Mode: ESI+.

spec = Spectrum(Id="F1", PrecursorMz=251.1603, Z="1+", peakList=[(72.0814, 1000, "C4H10N+ (C6H13NO5 lost)"), (84.0813, 407, "C5H10N+ (C5H13NO5 lost)"), (251.1607, 385, "C10H23N2O5+ (precursor)"), (216.1230, 286, "C10H18NO4+ (H2O + NH3 lost)"), (198.1124, 258, "C10H16NO3+ (2 H2O + NH3 lost)"), (215.1389, 165, "C10H19N2O3+ (2 H2O lost)"), (130.0863, 155, "C6H12NO2+ (C4H11NO3 lost)"), (70.0658, 112, "C4H8N+ (C6H15NO5 lost)"), (233.1491, 109, "C10H21N2O4+ (H2O lost)"), (234.1329, 77, "C10H20NO5+ (NH3 lost)")])
Interpretation: Likely formula C10H22N2O5 ([M+H]+, ion C10H23N2O5+). Confidence 0.96. Eluted at 0.3 min.
Candidates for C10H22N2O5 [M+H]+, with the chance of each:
  NCCCCNCC(=O)C(O)C(O)C(O)CO (in silico) 5%
  NCCCCNC1C(O)OC(CO)C(O)C1O (in silico) 4%
  NCCCCNCC1(O)OC(CO)C(O)C1O (in silico) 4%
  NCCCCNC(C=O)C(O)C(O)C(O)CO (in silico) 3%
  other 84%

spec = Spectrum(Id="F2", PrecursorMz=273.1444, Z="1+", peakList=[(84.0813, 1000, "C5H10N+ (C7H11NO5 lost)"), (130.0864, 623, "C6H12NO2+ (C6H9NO3 lost)"), (273.1462, 267, "C12H21N2O5+ (precursor)"), (70.0658, 215, "C4H8N+"), (89.0424, 175), (122.0714, 128), (175.1189, 125), (128.0707, 124, "C6H10NO2+ (C6H11NO3 lost)"), (210.1122, 91, "C11H16NO3+ (CH5NO2 lost)"), (116.0709, 76, "C5H10NO2+ (C7H11NO3 lost)")])
Interpretation: Composition C12H21N2O5+; not identified further. Likely class: Carboxylic acids and derivatives. Confidence 0.92. Eluted at 0.3 min.

spec = Spectrum(Id="F3", PrecursorMz=221.1495, Z="1+", peakList=[(72.0814, 1000, "C4H10N+ (C5H11NO4 lost)"), (149.0119, 267), (186.1124, 245, "C9H16NO3+ (H2O + NH3 lost)"), (204.1231, 169, "C9H18NO4+ (NH3 lost)"), (221.1496, 163, "C9H21N2O4+ (precursor)"), (84.0813, 136, "C5H10N+ (C4H11NO4 lost)"), (168.1017, 120, "C9H14NO2+ (2 H2O + NH3 lost)"), (70.0658, 104, "C4H8N+ (C5H13NO4 lost)"), (175.0452, 92), (167.0226, 83)])
Interpretation: Likely formula C9H20N2O4 ([M+H]+, ion C9H21N2O4+). Confidence 0.94. Eluted at 0.3 min.
Candidates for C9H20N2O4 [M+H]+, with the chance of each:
  NCCCCNCC(=O)C(O)C(O)CO (in silico) 18%
  2-(4-aminobutylamino)oxane-3,4,5-triol, NCCCCNC1OCC(O)C(O)C1O 7%
  other 75%

spec = Spectrum(Id="F4", PrecursorMz=152.0566, Z="1+", peakList=[(152.0567, 1000, "C5H6N5O+ (precursor)"), (110.0351, 109, "C4H4N3O+ (CH2N2 lost)"), (128.0455, 52), (134.0601, 31), (135.0299, 26, "C5H3N4O+ (NH3 lost)"), (146.9965, 12), (136.0142, 11), (124.0758, 10), (109.0514, 10, "C4H5N4+ (HNCO lost)"), (110.0602, 7)])
Interpretation: Composition C5H6N5O+; not identified further. Confidence 1.00. Eluted at 0.4 min.

spec = Spectrum(Id="F5", PrecursorMz=312.1104, Z="1+", peakList=[(84.0813, 1000, "C5H10N+"), (276.0897, 381, "C11H18NO5S+ (2 H2O lost)"), (130.0862, 376, "C6H12NO2+ (C5H10O5S lost)"), (70.0658, 326, "C4H8N+"), (88.0398, 299, "C3H6NO2+"), (150.0581, 281, "C5H12NO2S+ (C6H10O5 lost)"), (136.0758, 280, "C8H10NO+ (C3H12O6S lost)"), (133.0318, 254, "C5H9O2S+ (C6H13NO5 lost)"), (162.0581, 193, "C6H12NO2S+ (C5H10O5 lost)"), (110.0716, 184)])
Interpretation: Tentative composition C11H22NO7S+. Another ion of the same compound would help confirm this. Confidence 0.62. Eluted at 0.4 min.

spec = Spectrum(Id="F6", PrecursorMz=131.1180, Z="1+", peakList=[(84.0813, 1000, "C5H10N+ (CH5NO lost)"), (114.0915, 540, "C6H12NO+ (NH3 lost)"), (84.0449, 534), (72.0814, 294, "C4H10N+ (C2H5NO lost)"), (90.0554, 129), (85.0845, 121), (85.0481, 100), (72.0450, 84, "C3H6NO+ (C3H9N lost)"), (56.9655, 69), (131.1178, 66, "C6H15N2O+ (precursor)")])
Interpretation: Likely formula C6H14N2O ([M+H]+, ion C6H15N2O+). Confidence 0.95. Eluted at 0.3 min.
Candidates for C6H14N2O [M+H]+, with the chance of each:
  N-acetylputrescine, CC(=O)NCCCCN 38%
  NCCCCNCC=O (in silico) 6%
  other 56%

spec = Spectrum(Id="F7", PrecursorMz=324.2281, Z="1+", peakList=[(236.1277, 1000, "C13H18NO3+ (C4H12N2 lost)"), (84.0813, 917, "C5H10N+"), (72.0814, 760, "C4H10N+"), (324.2283, 684, "C17H30N3O3+ (precursor)"), (307.2013, 415, "C17H27N2O3+ (NH3 lost)"), (70.0658, 381, "C4H8N+"), (130.0864, 324, "C6H12NO2+ (C11H18N2O lost)"), (86.0969, 283, "C5H12N+"), (137.0596, 220, "C8H9O2+ (C9H21N3O lost)"), (120.0809, 192, "C8H10N+")])
Interpretation: Likely formula C17H29N3O3 ([M+H]+, ion C17H30N3O3+). Confidence 0.95. Eluted at 0.5 min.
Candidates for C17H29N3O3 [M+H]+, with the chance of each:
  COc1cc(CCC(=O)NCCCCNCCCN)ccc1O (in silico) 8%
  COc1cc(CCC(=O)NCCCNCCCCN)ccc1O (in silico) 6%
  COc1ccc(CCC(=O)NCCCNCCCCN)cc1O (in silico) 3%
  other 83%

spec = Spectrum(Id="F8", PrecursorMz=212.1029, Z="1+", peakList=[(212.1046, 1000, "C9H14N3O3+ (precursor)"), (166.0975, 590, "C8H12N3O+ (CH2O2 lost)"), (70.0658, 448, "C4H8N+ (C5H6N2O3 lost)"), (84.0813, 424, "C5H10N+ (C4H4N2O3 lost)"), (125.0711, 174, "C6H9N2O+ (C3H5NO2 lost)"), (194.0804, 161), (195.0762, 143, "C9H11N2O3+ (NH3 lost)"), (89.0424, 130), (116.0706, 128, "C5H10NO2+ (C4H4N2O lost)"), (110.0715, 102, "C5H8N3+ (C4H6O3 lost)")])
Interpretation: Composition C9H14N3O3+; not identified further. Confidence 0.99. Eluted at 0.4 min.

spec = Spectrum(Id="F9", PrecursorMz=202.1438, Z="1+", peakList=[(202.1437, 1000, "C10H20NO3+ (precursor)"), (146.0811, 644, "C6H12NO3+ (C4H8 lost)"), (86.0970, 212, "C5H12N+ (C5H8O3 lost)"), (84.0813, 112, "C5H10N+ (C5H10O3 lost)"), (156.1381, 107, "C9H18NO+ (CH2O2 lost)"), (70.0658, 73, "C4H8N+ (C6H12O3 lost)"), (142.1226, 68, "C8H16NO+ (C2H4O2 lost)"), (86.0605, 49, "C4H8NO+ (C6H12O2 lost)"), (184.1329, 47, "C10H18NO2+ (H2O lost)"), (72.0449, 41, "C3H6NO+ (C7H14O2 lost)")])
Interpretation: Composition C10H20NO3+; not identified further. Confidence 1.00. Eluted at 0.5 min.

spec = Spectrum(Id="F10", PrecursorMz=240.0866, Z="1+", peakList=[(140.0341, 1000, "C6H6NO3+ (C5H8O2 lost)"), (84.0813, 328, "C5H10N+ (C6H4O5 lost)"), (175.1228, 212), (101.0601, 192, "C5H9O2+ (C6H5NO3 lost)"), (167.0701, 138, "C9H11O3+ (C2H3NO2 lost)"), (211.1441, 135), (130.0864, 130), (148.1120, 120), (126.0914, 118, "C7H12NO+ (C4H2O4 lost)"), (55.0550, 86, "C4H7+ (C7H7NO5 lost)")])
Interpretation: Likely formula C11H13NO5 ([M+H]+, ion C11H14NO5+). Confidence 0.92. Eluted at 0.4 min.

spec = Spectrum(Id="F11", PrecursorMz=266.1862, Z="1+", peakList=[(266.1860, 1000, "C14H24N3O2+ (precursor)"), (84.0813, 440, "C5H10N+ (C9H14N2O2 lost)"), (221.1647, 346, "C13H21N2O+ (CH3NO lost)"), (137.1073, 209, "C8H13N2+ (C6H11NO2 lost)"), (130.0864, 164, "C6H12NO2+ (C8H12N2 lost)"), (70.0658, 85, "C4H8N+ (C10H16N2O2 lost)"), (86.0969, 67, "C5H12N+ (C9H12N2O2 lost)"), (176.1070, 67, "C11H14NO+ (C3H10N2O lost)"), (122.0715, 60, "C6H8N3+ (C8H16O2 lost)"), (152.0566, 51)])
Interpretation: Tentative composition C14H24N3O2+. Confidence 0.54. Eluted at 0.4 min.

spec = Spectrum(Id="F12", PrecursorMz=289.1508, Z="1+", peakList=[(289.1504, 1000, "C11H21N4O5+ (precursor)"), (70.0658, 599, "C4H8N+"), (175.1189, 463, "C6H15N4O2+ (C5H6O3 lost)"), (116.0708, 347, "C5H10NO2+ (C6H11N3O3 lost)"), (174.0872, 337, "C6H12N3O3+ (C5H9NO2 lost)"), (84.0813, 333, "C5H10N+"), (229.1301, 182, "C9H17N4O3+ (C2H4O2 lost)"), (114.0664, 181, "C4H8N3O+ (C7H13NO4 lost)"), (158.0923, 170, "C6H12N3O2+ (C5H9NO3 lost)"), (86.0969, 145, "C5H12N+")])
Interpretation: Tentative composition C11H21N4O5+. Another ion of the same compound would help confirm this. Confidence 0.85. Eluted at 0.3 min.

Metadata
Organism: Rattus norvegicus
Mass spectrometer: Q Exactive
Study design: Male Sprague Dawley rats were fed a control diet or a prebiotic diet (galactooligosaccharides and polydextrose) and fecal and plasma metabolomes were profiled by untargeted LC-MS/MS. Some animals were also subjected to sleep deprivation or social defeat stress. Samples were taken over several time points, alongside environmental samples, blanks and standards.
Sample: material: feces; strain: Sprague Dawley; time: time point 1; treatment: prebiotic diet (GOS and polydextrose); latitude and longitude as deposited: 42.06 N, 87.67 W; method: C18 reverse phase, positive mode, Q Exactive; extract: methanol-water methanol-water (1:1)
Data set: ONR Primary - Stool and Plasma
